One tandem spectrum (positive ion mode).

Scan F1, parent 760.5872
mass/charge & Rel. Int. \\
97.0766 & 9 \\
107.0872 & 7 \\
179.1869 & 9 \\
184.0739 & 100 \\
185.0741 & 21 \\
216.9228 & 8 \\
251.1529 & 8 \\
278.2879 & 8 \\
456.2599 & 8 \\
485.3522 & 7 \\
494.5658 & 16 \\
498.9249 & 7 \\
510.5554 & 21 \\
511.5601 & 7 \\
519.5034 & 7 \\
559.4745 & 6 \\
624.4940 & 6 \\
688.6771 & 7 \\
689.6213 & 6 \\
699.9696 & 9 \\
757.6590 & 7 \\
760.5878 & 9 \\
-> Fragments are those of a phosphatidylcholine. Mass fits PC 34:1, C42H82NO8P, as [M+H]+. Observed at 739 s.
Annotated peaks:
- 184.0739 C5H15NO4P+
- 494.5658 C34H72N+
- 760.5878 C42H83NO8P+ precursor

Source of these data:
Source given for the study: Pseudomonas aeruginosa group
Acquired on: maXis
Health: cystic fibrosis
Material: sputum culture in artificial CF medium
Setting: pH 7.5
Study: WinCF pH Experiments
